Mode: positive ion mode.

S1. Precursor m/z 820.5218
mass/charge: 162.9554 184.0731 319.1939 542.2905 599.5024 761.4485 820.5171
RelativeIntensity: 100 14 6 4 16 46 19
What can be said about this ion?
Unknown. Elutes at 17.7 min.

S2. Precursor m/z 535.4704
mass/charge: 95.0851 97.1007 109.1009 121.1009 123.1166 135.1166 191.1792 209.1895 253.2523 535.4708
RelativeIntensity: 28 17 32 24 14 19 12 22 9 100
ann: [C7H11+] [C7H13+] [C8H13+] [C9H13+] [C9H15+] [C10H15+] [C14H23+] [C14H25O+] [C17H33O+] [C34H63O4+ (precursor)]
What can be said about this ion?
The ion is C34H63O4+. Class: Glycerolipids. Elutes at 18.0 min.

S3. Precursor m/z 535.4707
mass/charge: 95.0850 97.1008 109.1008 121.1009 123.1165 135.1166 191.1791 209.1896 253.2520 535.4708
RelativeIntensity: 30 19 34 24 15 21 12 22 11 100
ann: [C7H11+] [C7H13+] [C8H13+] [C9H13+] [C9H15+] [C10H15+] [C14H23+] [C14H25O+] [C17H33O+] [C34H63O4+ (precursor)]
Annotation?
The ion is C34H63O4+. Class: Glycerolipids. Elutes at 18.2 min.

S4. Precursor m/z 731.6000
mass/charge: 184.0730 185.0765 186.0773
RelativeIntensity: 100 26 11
ann: [C5H15NO4P+] - -
What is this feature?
The ion is C41H84N2O6P+. Class: Sphingolipids. Elutes at 18.7 min.

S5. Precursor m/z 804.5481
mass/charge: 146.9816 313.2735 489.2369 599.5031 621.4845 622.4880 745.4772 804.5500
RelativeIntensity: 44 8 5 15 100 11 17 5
ann: [C2H5NaO4P+] [C19H37O3+] [C25H39NaO6P+] [C39H67O4+] - - [C41H71NaO8P+ (C3H9N lost)] [C44H80NNaO8P+ (precursor)]
Which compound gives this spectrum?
Ion C44H80NNaO8P+, likely [M+Na]+ of C44H80NO8P; structure open. Class: Glycerophospholipids. Elutes at 18.7 min.

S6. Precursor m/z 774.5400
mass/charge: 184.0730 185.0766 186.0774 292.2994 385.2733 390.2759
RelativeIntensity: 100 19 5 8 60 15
ann: [C5H15NO4P+] - - [C20H38N+] [C25H37O3+] [C20H41NO4P+]
Which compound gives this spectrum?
The ion is C45H77NO7P+. Class: Glycerophospholipids. Elutes at 19.9 min.

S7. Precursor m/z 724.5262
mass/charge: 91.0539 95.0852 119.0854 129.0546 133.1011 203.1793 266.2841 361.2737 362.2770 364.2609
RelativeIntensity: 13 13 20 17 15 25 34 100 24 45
ann: [C7H7+] [C7H11+] [C9H11+] [C6H9O3+] [C10H13+] [C15H23+] [C18H36N+] [C23H37O3+] - [C18H39NO4P+]
What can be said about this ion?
The ion is C41H75NO7P+. Class: Glycerophospholipids. Elutes at 20.2 min.

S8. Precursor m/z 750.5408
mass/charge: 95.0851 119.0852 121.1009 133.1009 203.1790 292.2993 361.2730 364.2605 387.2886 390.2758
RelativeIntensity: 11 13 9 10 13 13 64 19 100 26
ann: [C7H11+] [C9H11+] [C9H13+] [C10H13+] [C15H23+] [C20H38N+] [C23H37O3+] [C18H39NO4P+] [C25H39O3+] [C20H41NO4P+]
What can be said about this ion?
The ion is C43H77NO7P+. Class: Glycerophospholipids. Elutes at 20.3 min.

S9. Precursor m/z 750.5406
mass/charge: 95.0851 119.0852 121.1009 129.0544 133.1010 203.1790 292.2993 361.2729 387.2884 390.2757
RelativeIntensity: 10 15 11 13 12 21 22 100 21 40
ann: [C7H11+] [C9H11+] [C9H13+] [C6H9O3+] [C10H13+] [C15H23+] [C20H38N+] [C23H37O3+] [C25H39O3+] [C20H41NO4P+]
What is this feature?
The ion is C43H77NO7P+. Class: Glycerophospholipids. Elutes at 20.5 min.

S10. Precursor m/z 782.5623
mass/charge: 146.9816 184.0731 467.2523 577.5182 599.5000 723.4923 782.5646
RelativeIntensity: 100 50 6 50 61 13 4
ann: [C2H5NaO4P+] - [C23H41NaO6P+] - - [C39H73NaO8P+ (C3H9N lost)] [C42H82NNaO8P+ (precursor)]
What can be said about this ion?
[M+Na]+ of PC 34:1, C42H82NO8P. Elutes at 20.6 min.

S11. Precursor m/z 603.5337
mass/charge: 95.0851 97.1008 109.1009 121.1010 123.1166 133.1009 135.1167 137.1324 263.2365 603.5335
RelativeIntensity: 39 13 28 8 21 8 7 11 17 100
ann: [C7H11+] [C7H13+] [C8H13+] [C9H13+] [C9H15+] [C10H13+] [C10H15+] [C10H17+] [C18H31O+] [C39H71O4+ (precursor)]
Identity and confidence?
Ion C39H71O4+, likely [M+H-H2O]+ of C39H72O5; structure open. Class: Glycerolipids. Elutes at 21.3 min.

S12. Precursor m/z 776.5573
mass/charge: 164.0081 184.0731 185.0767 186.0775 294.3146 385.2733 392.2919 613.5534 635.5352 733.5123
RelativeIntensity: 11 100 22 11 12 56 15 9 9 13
ann: - [C5H15NO4P+] - - [C20H40N+] [C25H37O3+] [C20H43NO4P+] [C41H73O3+ (C4H6NO4P lost)] - [C43H74O7P+ (C2H5N lost)]
Identity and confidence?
The ion is C45H79NO7P+. Class: Glycerophospholipids. Elutes at 21.7 min.

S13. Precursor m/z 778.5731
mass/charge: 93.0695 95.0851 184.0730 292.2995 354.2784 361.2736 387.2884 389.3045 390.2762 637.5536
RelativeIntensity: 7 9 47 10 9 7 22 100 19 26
ann: [C7H9+] [C7H11+] [C5H15NO4P+] [C20H38N+] [C24H36NO+] [C23H37O3+] [C25H39O3+] [C25H41O3+] [C20H41NO4P+] [C43H73O3+ (C2H8NO4P lost)]
Identity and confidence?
The ion is C45H81NO7P+. Class: Glycerophospholipids. Elutes at 21.8 min.

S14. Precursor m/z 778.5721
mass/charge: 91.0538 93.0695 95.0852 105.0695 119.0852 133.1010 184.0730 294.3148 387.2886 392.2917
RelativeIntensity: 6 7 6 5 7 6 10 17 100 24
ann: [C7H7+] [C7H9+] [C7H11+] [C8H9+] [C9H11+] [C10H13+] [C5H15NO4P+] [C20H40N+] [C25H39O3+] [C20H43NO4P+]
What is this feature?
The ion is C45H81NO7P+. Class: Glycerophospholipids. Elutes at 22.4 min.

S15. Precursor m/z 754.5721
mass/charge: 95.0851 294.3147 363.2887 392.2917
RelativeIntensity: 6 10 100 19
ann: [C7H11+] [C20H40N+] [C23H39O3+] [C20H43NO4P+]
Annotation?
The ion is C43H81NO7P+. Class: Glycerophospholipids. Elutes at 22.4 min.

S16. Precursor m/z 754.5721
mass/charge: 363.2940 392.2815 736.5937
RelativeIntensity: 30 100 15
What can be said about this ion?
The ion is C43H81NO7P+. Elutes at 22.5 min.

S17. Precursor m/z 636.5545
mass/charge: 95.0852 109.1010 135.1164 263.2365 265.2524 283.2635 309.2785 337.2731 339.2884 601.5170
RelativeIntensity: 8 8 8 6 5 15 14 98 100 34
ann: [C7H11+] [C8H13+] [C10H15+] [C18H31O+] [C18H33O+] [C18H35O2+] [C20H37O2+] [C21H37O3+] [C21H39O3+] [C39H69O4+ (H2O + NH3 lost)]
Identity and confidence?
Head-group and chain ions give diacylglycerol: DG 18:1_18:2, C39H70O5, [M+NH4]+. Elutes at 22.5 min.

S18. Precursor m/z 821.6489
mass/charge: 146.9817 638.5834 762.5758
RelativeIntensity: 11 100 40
ann: [C2H5NaO4P+] - [C43H82NNaO6P+ (C3H9N lost)]
Best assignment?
Ion C46H91N2NaO6P+, likely [M+Na]+ of C46H91N2O6P; structure open. Class: Sphingolipids. Elutes at 22.7 min.

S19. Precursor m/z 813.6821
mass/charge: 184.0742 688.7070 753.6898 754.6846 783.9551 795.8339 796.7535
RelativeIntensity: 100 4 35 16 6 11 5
ann: - - - [C46H93NO4P+ (CHNO2 lost)] - - -
Best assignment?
sphingomyelin; SM 42:2;O2; C47H93N2O6P; [M+H]+. Elutes at 22.8 min.

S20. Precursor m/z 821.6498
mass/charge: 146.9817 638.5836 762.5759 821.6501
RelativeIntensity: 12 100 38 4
ann: [C2H5NaO4P+] - [C43H82NNaO6P+ (C3H9N lost)] [C46H91N2NaO6P+ (precursor)]
Which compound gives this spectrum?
Ion C46H91N2NaO6P+, likely [M+Na]+ of C46H91N2O6P; structure open. Class: Sphingolipids. Elutes at 23.0 min.

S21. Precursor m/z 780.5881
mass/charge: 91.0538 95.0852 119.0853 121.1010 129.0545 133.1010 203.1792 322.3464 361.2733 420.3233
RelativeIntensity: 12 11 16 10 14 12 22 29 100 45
ann: [C7H7+] [C7H11+] [C9H11+] [C9H13+] [C6H9O3+] [C10H13+] [C15H23+] [C22H44N+] [C23H37O3+] [C22H47NO4P+]
Best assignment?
The ion is C45H83NO7P+. Class: Glycerophospholipids. Elutes at 23.1 min.

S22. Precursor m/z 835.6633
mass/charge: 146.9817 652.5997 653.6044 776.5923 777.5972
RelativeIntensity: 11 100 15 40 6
ann: [C2H5NaO4P+] - - [C44H84NNaO6P+ (C3H9N lost)] -
What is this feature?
[M+Na]+ of SM 42:2;O2, C47H93N2O6P. Elutes at 23.2 min.

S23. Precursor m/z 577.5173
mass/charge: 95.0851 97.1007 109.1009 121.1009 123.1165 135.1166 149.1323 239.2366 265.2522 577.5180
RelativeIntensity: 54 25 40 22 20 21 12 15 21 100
ann: [C7H11+] [C7H13+] [C8H13+] [C9H13+] [C9H15+] [C10H15+] [C11H17+] [C16H31O+] [C18H33O+] [C37H69O4+ (precursor)]
Annotation?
The ion is C37H69O4+. Class: Glycerolipids. Elutes at 23.4 min.

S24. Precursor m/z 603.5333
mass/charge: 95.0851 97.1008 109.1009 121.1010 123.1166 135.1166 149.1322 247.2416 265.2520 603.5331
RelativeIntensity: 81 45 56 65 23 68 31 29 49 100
ann: [C7H11+] [C7H13+] [C8H13+] [C9H13+] [C9H15+] [C10H15+] [C11H17+] [C18H31+] [C18H33O+] [C39H71O4+ (precursor)]
Best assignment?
Ion C39H71O4+, likely [M+H-H2O]+ of C39H72O5; structure open. Class: Glycerolipids. Elutes at 23.4 min.

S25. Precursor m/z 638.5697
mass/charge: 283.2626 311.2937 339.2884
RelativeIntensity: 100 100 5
ann: [C18H35O2+] [C20H39O2+] [C21H39O3+]
Identity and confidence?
Ion C39H76NO5+, likely [M+NH4]+ of C39H72O5; structure open. Class: Glycerolipids. Elutes at 23.4 min.

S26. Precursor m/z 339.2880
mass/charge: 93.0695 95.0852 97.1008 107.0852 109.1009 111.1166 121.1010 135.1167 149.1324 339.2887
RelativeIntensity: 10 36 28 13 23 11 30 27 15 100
ann: [C7H9+] [C7H11+] [C7H13+] [C8H11+] [C8H13+] [C8H15+] [C9H13+] [C10H15+] [C11H17+ (C10H22O3 lost)] [C21H39O3+ (precursor)]
Identity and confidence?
The ion is C21H39O3+. Elutes at 23.4 min.

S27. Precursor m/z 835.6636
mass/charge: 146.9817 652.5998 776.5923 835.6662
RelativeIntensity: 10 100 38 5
ann: [C2H5NaO4P+] - [C44H84NNaO6P+ (C3H9N lost)] [C47H93N2NaO6P+ (precursor)]
Identity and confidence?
[M+Na]+ of SM 42:2;O2, C47H93N2O6P. Elutes at 23.5 min.

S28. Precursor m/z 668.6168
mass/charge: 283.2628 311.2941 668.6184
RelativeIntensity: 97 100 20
ann: [C18H35O2+] [C20H39O2+] [C41H82NO5+ (precursor)]
Annotation?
Ion formula probably C41H82NO5+. Elutes at 23.5 min.

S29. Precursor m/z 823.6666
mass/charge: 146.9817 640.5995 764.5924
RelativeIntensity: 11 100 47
ann: [C2H5NaO4P+] - [C43H84NNaO6P+ (C3H9N lost)]
Best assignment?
Ion C46H93N2NaO6P+, likely [M+Na]+ of C46H93N2O6P; structure open. Class: Sphingolipids. Elutes at 23.6 min.

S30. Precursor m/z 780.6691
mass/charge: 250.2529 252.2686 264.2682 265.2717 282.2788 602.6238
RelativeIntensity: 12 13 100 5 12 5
ann: [C17H32N+] [C17H34N+] [C18H34N+] - [C18H36NO+] [C41H80NO+ (C6H10O6 lost)]
Which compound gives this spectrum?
Ion C47H90NO7+, likely [M+H-H2O]+ of C47H91NO8; structure open. Class: Sphingolipids. Elutes at 24.0 min.

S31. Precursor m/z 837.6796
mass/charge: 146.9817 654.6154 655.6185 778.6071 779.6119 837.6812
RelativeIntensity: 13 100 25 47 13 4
ann: [C2H5NaO4P+] - - [C44H86NNaO6P+ (C3H9N lost)] - [C47H95N2NaO6P+ (precursor)]
What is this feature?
Ion C47H95N2NaO6P+, likely [M+Na]+ of C47H95N2O6P; structure open. Class: Sphingolipids. Elutes at 24.1 min.

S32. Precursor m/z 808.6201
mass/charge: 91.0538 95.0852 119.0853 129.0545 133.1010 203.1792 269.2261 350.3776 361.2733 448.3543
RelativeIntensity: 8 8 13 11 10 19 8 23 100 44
ann: [C7H7+] [C7H11+] [C9H11+] [C6H9O3+] [C10H13+] [C15H23+] [C20H29+] [C24H48N+] [C23H37O3+] [C24H51NO4P+]
What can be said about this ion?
The ion is C47H87NO7P+. Class: Glycerophospholipids. Elutes at 24.1 min.

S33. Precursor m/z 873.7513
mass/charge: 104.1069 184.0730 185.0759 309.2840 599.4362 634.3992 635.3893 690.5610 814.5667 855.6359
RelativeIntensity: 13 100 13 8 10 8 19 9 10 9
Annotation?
Unassigned. Elutes at 24.3 min.

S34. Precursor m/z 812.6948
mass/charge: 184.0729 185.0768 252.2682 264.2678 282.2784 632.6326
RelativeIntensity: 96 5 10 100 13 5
ann: - - [C17H34N+] [C18H34N+] [C18H36NO+] [C42H82NO2+ (C6H12O6 lost)]
Annotation?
Head-group and chain ions give hexosylceramide: HexCer 18:1;O2/24:0, C48H93NO8, [M+H]+. Elutes at 24.4 min.

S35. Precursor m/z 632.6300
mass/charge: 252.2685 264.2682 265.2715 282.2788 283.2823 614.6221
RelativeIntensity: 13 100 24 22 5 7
ann: [C17H34N+] [C18H34N+] - [C18H36NO+] - [C42H80NO+ (H2O lost)]
Which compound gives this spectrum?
Level 3: Cer 18:1;O2/24:0 | C42H83NO3 | [M+H-H2O]+. Elutes at 24.5 min.

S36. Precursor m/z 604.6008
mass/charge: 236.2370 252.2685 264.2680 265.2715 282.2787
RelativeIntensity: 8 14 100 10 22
ann: [C16H30N+] [C17H34N+] [C18H34N+] - [C18H36NO+]
Annotation?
Level 3: Cer 18:1;O2/22:0 | C40H79NO3 | [M+H-H2O]+. Elutes at 24.5 min.

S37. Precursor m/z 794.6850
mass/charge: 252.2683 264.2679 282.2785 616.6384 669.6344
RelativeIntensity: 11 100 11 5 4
ann: [C17H34N+] [C18H34N+] [C18H36NO+] [C42H82NO+ (C6H10O6 lost)] -
Annotation?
Ion C48H92NO7+, likely [M+H-H2O]+ of C48H93NO8; structure open. Elutes at 24.6 min.

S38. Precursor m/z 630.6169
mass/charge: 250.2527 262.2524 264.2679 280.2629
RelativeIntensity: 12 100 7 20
ann: [C17H32N+] [C18H32N+] [C18H34N+] [C18H34NO+]
What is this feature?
The ion is C42H80NO2+. Class: Fatty Acyls. Elutes at 24.7 min.

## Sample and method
Organism or sample type: Homo sapiens
Instrument: LTQ Velos ETD
Sample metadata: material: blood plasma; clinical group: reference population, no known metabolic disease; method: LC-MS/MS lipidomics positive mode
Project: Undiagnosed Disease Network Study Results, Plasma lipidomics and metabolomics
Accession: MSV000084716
